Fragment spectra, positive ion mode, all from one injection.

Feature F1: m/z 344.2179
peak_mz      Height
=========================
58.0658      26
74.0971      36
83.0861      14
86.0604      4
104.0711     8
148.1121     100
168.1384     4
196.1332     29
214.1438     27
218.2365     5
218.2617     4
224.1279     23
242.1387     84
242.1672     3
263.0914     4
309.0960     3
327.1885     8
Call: Ion formula probably C16H30N3O5+. RT 189 s.
Assigned peaks: 58.0658 C3H8N+; 74.0971 C4H12N+; 83.0861 C6H11+; 104.0711 C4H10NO2+; 148.1121 C10H14N+; 196.1332 C11H18NO2+; 214.1438 C11H20NO3+; 224.1279 C12H18NO3+; 242.1387 C12H20NO4+

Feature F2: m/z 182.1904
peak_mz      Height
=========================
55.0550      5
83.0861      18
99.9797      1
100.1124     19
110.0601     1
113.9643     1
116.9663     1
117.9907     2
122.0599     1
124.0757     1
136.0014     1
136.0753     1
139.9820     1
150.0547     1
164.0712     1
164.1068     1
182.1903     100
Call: Composition C12H24N+; not identified further. RT 193 s.
Assigned peaks: 55.0550 C4H7+; 83.0861 C6H11+ (loss of C6H13N); 100.1124 C6H14N+ (loss of C6H10); 182.1903 C12H24N+ (precursor)

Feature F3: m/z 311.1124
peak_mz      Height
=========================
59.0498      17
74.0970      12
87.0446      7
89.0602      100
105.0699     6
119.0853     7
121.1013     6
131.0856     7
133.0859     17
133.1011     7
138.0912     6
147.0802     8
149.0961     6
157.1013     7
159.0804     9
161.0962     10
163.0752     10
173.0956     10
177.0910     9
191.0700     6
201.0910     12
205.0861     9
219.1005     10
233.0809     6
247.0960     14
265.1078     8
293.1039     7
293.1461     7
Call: Ion C15H19O7+, likely [M+H]+ of C15H18O7; structure open. RT 194 s.
Assigned peaks: 59.0498 C3H7O+; 87.0446 C4H7O2+; 89.0602 C4H9O2+; 105.0699 C8H9+; 119.0853 C9H11+; 121.1013 C9H13+; 131.0856 C10H11+; 133.0859 C6H13O3+; 133.1011 C10H13+; 147.0802 C10H11O+; 149.0961 C10H13O+; 157.1013 C12H13+; 159.0804 C11H11O+; 161.0962 C11H13O+; 163.0752 C10H11O2+; 173.0956 C12H13O+; 177.0910 C11H13O2+; 191.0700 C11H11O3+; 201.0910 C13H13O2+; 205.0861 C12H13O3+; 233.0809 C13H13O4+ (loss of C2H6O3); 247.0960 C14H15O4+ (loss of CH2O2 + H2O); 265.1078 C14H17O5+ (loss of CH2O2)

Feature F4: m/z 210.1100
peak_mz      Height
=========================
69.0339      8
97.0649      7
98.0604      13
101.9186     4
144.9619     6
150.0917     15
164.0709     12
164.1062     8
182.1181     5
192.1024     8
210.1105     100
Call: Composition C9H17NNaO3+; not identified further. This ion alone may not settle the call. RT 202 s.
Assigned peaks: 69.0339 C4H5O+; 97.0649 C6H9O+; 98.0604 C5H8NO+; 150.0917 C9H12NO+ (loss of H5NaO2); 210.1105 C9H17NNaO3+ (precursor)

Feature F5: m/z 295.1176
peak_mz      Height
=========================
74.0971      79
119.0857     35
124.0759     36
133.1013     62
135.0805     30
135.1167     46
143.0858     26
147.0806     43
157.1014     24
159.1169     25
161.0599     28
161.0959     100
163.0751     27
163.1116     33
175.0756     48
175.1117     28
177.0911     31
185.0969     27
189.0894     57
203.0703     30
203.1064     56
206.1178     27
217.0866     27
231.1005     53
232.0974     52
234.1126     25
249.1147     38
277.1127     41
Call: Ion C15H19O6+, likely [M+H]+ of C15H18O6; structure open. RT 203 s.
Assigned peaks: 119.0857 C9H11+; 133.1013 C10H13+; 135.0805 C9H11O+; 135.1167 C10H15+; 143.0858 C11H11+; 147.0806 C10H11O+; 157.1014 C12H13+; 159.1169 C12H15+; 161.0599 C10H9O2+; 161.0959 C11H13O+; 163.0751 C10H11O2+; 163.1116 C11H15O+; 175.0756 C11H11O2+; 175.1117 C12H15O+; 177.0911 C11H13O2+; 185.0969 C13H13O+; 203.0703 C12H11O3+ (loss of C3H8O3); 203.1064 C13H15O2+ (loss of C2H4O4); 217.0866 C13H13O3+ (loss of C2H6O3)

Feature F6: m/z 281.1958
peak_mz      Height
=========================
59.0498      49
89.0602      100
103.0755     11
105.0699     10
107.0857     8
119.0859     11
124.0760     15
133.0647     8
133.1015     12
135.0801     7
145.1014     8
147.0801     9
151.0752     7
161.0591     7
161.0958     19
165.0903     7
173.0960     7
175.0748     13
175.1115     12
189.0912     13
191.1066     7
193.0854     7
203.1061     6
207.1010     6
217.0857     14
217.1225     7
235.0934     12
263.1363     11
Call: Ion C13H29O6+, likely [M+H]+ of C13H28O6; structure open. RT 210 s.
Assigned peaks: 59.0498 C3H7O+; 89.0602 C4H9O2+; 103.0755 C5H11O2+; 105.0699 C8H9+; 107.0857 C8H11+; 119.0859 C9H11+; 133.0647 C9H9O+; 133.1015 C10H13+; 135.0801 C9H11O+; 145.1014 C11H13+; 147.0801 C10H11O+; 151.0752 C9H11O2+

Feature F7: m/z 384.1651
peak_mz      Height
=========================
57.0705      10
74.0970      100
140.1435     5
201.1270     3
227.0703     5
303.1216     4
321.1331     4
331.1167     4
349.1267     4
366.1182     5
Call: Composition C18H26NO8+; not identified further. RT 211 s.
Assigned peaks: 57.0705 C4H9+; 321.1331 C17H21O6+ (loss of CH5NO2)

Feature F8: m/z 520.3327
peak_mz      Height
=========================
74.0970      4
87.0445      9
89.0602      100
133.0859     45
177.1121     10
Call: [M+NH4]+, C22H46O12, OCCOCCOCCOCCOCCOCCOCCOCCOCCOCCOCCO, undecaethylene glycol [level 2] Regioisomers cannot be ruled out by MS2. Belongs to Organooxygen compounds. RT 213 s.
Assigned peaks: 87.0445 C4H7O2+; 89.0602 C4H9O2+ (piece *CCOCCO); 133.0859 C6H13O3+ (piece *CCOCCOCCO); 177.1121 C8H17O4+ (piece *CCOCCOCCOCCO)

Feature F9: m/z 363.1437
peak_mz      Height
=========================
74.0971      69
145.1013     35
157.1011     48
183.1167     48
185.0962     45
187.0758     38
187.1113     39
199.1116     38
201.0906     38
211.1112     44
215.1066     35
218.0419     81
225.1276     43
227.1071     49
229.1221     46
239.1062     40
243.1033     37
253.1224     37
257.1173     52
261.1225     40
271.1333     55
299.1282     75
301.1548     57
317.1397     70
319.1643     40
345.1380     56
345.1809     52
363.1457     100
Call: Ion C19H23O7+, likely [M+H]+ of C19H22O7; structure open. RT 237 s.
Possible structures for C19H22O7 [M+H]+ (probability): Nagilactone C, CC(C)c1oc(=O)cc2c1C(O)C1OC(=O)C3(C)C(O)C4OC4C2(C)C13 (0.12); none of these (0.88)
Assigned peaks: 145.1013 C11H13+; 157.1011 C12H13+; 183.1167 C14H15+; 185.0962 C13H13O+; 187.0758 C12H11O2+; 187.1113 C13H15O+; 199.1116 C14H15O+; 201.0906 C13H13O2+; 211.1112 C15H15O+; 215.1066 C14H15O2+; 218.0419 C8H10O7+•; 225.1276 C16H17O+; 227.1071 C15H15O2+; 229.1221 C15H17O2+; 239.1062 C16H15O2+; 253.1224 C17H17O2+; 257.1173 C16H17O3+; 271.1333 C17H19O3+ (loss of C2H4O4); 299.1282 C18H19O4+ (loss of CH2O2 + H2O); 317.1397 C18H21O5+ (loss of CH2O2); 363.1457 C19H23O7+ (precursor)

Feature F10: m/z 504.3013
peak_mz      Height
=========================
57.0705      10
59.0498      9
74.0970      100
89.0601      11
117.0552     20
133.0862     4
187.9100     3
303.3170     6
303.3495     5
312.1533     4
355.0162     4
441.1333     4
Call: Composition C21H46NO12+; not identified further. RT 243 s.
Assigned peaks: 57.0705 C4H9+; 59.0498 C3H7O+; 89.0601 C4H9O2+; 117.0552 C5H9O3+

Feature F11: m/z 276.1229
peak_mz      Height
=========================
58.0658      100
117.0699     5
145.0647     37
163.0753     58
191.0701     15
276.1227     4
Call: Composition C15H18NO4+; not identified further. Likely class: Carboxylic acids and derivatives. RT 250 s.
Assigned peaks: 58.0658 C3H8N+; 117.0699 C9H9+; 145.0647 C10H9O+; 163.0753 C10H11O2+; 191.0701 C11H11O3+ (loss of C4H7NO); 276.1227 C15H18NO4+ (precursor)

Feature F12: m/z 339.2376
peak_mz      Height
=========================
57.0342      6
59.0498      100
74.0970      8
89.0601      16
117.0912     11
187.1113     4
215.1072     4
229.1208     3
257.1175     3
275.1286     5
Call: Ion C16H35O7+, likely [M+H]+ of C16H34O7; structure open. Likely class: Organooxygen compounds. RT 256 s.
Assigned peaks: 57.0342 C3H5O+; 59.0498 C3H7O+; 89.0601 C4H9O2+; 117.0912 C6H13O2+

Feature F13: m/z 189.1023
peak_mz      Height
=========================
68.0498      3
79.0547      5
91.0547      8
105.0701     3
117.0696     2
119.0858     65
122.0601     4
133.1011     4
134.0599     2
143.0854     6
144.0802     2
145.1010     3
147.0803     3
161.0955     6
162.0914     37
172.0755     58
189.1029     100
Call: Composition C11H13N2O+; not identified further. RT 263 s.
Assigned peaks: 68.0498 C4H6N+; 79.0547 C6H7+; 91.0547 C7H7+ (loss of C4H6N2O); 105.0701 C8H9+ (loss of C3H4N2O); 119.0858 C9H11+ (loss of C2H2N2O); 122.0601 C7H8NO+ (loss of C4H5N); 133.1011 C10H13+ (loss of CN2O); 147.0803 C10H11O+ (loss of CH2N2); 162.0914 C10H12NO+ (loss of HCN); 172.0755 C11H10NO+ (loss of NH3); 189.1029 C11H13N2O+ (precursor)

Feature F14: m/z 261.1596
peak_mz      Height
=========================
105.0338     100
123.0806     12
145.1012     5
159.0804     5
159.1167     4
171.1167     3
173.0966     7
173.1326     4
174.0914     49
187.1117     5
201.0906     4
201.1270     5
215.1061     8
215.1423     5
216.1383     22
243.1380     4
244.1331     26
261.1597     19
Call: Composition C15H21N2O2+; not identified further. RT 278 s.
Assigned peaks: 105.0338 C7H5O+; 123.0806 C8H11O+; 145.1012 C11H13+; 159.0804 C11H11O+; 173.0966 C12H13O+ (loss of C3H8N2O); 174.0914 C11H12NO+ (loss of C4H9NO); 187.1117 C13H15O+ (loss of C2H6N2O); 201.0906 C13H13O2+ (loss of C2H8N2); 201.1270 C14H17O+ (loss of CH4N2O); 216.1383 C14H18NO+ (loss of CH3NO); 244.1331 C15H18NO2+ (loss of NH3); 261.1597 C15H21N2O2+ (precursor)

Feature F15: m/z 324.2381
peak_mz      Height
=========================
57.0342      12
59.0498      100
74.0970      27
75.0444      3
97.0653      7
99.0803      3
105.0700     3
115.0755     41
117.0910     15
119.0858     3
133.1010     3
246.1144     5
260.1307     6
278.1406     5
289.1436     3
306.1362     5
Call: Composition C15H34NO6+; not identified further. RT 281 s.
Assigned peaks: 57.0342 C3H5O+; 59.0498 C3H7O+; 97.0653 C6H9O+; 115.0755 C6H11O2+; 117.0910 C6H13O2+

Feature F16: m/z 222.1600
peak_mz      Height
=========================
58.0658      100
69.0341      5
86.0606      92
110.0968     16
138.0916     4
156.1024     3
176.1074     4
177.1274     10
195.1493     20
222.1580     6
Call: Composition C12H20N3O+; not identified further. RT 285 s.
Assigned peaks: 58.0658 C3H8N+; 69.0341 C4H5O+; 86.0606 C4H8NO+; 110.0968 C7H12N+; 138.0916 C8H12NO+ (loss of C4H8N2); 195.1493 C11H19N2O+ (loss of HCN); 222.1580 C12H20N3O+ (precursor)

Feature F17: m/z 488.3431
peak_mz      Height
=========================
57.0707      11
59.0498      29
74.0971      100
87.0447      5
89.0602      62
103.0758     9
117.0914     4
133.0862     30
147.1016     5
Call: Composition C22H50NO10+; not identified further. Likely class: Organooxygen compounds. RT 294 s.
Assigned peaks: 57.0707 C4H9+; 59.0498 C3H7O+; 87.0447 C4H7O2+; 89.0602 C4H9O2+; 103.0758 C5H11O2+; 133.0862 C6H13O3+; 147.1016 C7H15O3+

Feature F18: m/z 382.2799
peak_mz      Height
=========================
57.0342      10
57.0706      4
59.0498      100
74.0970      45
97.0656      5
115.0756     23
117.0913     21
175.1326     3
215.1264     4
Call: Composition C18H40NO7+; not identified further. Likely class: Organooxygen compounds. RT 333 s.
Assigned peaks: 57.0342 C3H5O+; 59.0498 C3H7O+; 97.0656 C6H9O+; 115.0756 C6H11O2+; 117.0913 C6H13O2+

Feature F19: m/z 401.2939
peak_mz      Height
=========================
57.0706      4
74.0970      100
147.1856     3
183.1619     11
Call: No annotation. RT 362 s.

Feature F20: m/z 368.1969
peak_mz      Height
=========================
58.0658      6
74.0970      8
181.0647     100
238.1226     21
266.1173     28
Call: Ion formula probably C21H26N3O3+. RT 364 s.
Assigned peaks: 58.0658 C3H8N+; 74.0970 C4H12N+; 181.0647 C13H9O+; 238.1226 C16H16NO+; 266.1173 C17H16NO2+

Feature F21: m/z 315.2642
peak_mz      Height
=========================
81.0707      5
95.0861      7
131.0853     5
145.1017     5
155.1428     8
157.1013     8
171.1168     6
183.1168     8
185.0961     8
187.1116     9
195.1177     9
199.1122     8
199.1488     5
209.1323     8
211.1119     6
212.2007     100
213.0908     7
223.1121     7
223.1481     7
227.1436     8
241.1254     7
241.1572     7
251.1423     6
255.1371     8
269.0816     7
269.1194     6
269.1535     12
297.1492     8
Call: Ion C17H35N2O3+, likely [M+H]+ of C17H34N2O3; structure open. Likely class: Carboxylic acids and derivatives. RT 379 s.
Possible structures (probability): 2-[3-(decanoylamino)propyl-dimethylazaniumyl]acetate, CCCCCCCCCC(=O)NCCC[N+](C)(C)CC(=O)[O-] as [M+H]+ (0.20); carboxymethyl-[3-(decanoylamino)propyl]-dimethylazanium, CCCCCCCCCC(=O)NCCC[N+](C)(C)CC(=O)O as [M]+ (0.11); none of these (0.69)
Assigned peaks: 81.0707 C6H9+; 95.0861 C7H11+; 131.0853 C10H11+; 145.1017 C11H13+; 155.1428 C10H19O+; 157.1013 C12H13+; 171.1168 C13H15+; 212.2007 C13H26NO+

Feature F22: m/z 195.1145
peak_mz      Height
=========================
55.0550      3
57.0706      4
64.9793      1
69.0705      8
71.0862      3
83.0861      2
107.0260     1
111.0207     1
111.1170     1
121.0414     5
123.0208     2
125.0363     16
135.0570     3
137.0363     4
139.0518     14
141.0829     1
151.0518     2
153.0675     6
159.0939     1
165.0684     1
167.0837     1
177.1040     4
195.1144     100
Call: Ion C8H20O3P+, likely [M+H]+ of C8H19O3P; structure open. Likely class: Organic phosphonic acids and derivatives. RT 380 s.
Possible structures for C8H19O3P [M+H]+ (probability): Octylphosphonic acid, CCCCCCCCP(=O)(O)O (0.27); none of these (0.73)
Assigned peaks: 55.0550 C4H7+; 57.0706 C4H9+; 69.0705 C5H9+; 71.0862 C5H11+; 83.0861 C6H11+; 111.0207 C2H8O3P+ (loss of C6H12); 123.0208 C3H8O3P+ (loss of C5H12); 125.0363 C3H10O3P+ (loss of C5H10); 137.0363 C4H10O3P+ (loss of C4H10); 139.0518 C4H12O3P+ (loss of C4H8); 151.0518 C5H12O3P+ (loss of C3H8); 153.0675 C5H14O3P+ (loss of C3H6); 167.0837 C6H16O3P+ (loss of C2H4); 195.1144 C8H20O3P+ (precursor)

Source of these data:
Source given for the study: environmental samples
Acquired on: Q Exactive
Setting: CTD cast seawater
Material: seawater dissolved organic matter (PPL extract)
Method: LC-MS/MS positive mode, Q Exactive
Title: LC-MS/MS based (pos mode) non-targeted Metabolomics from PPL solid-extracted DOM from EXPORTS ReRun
Tags: dom, EXPORTS, Marine Metabolomics
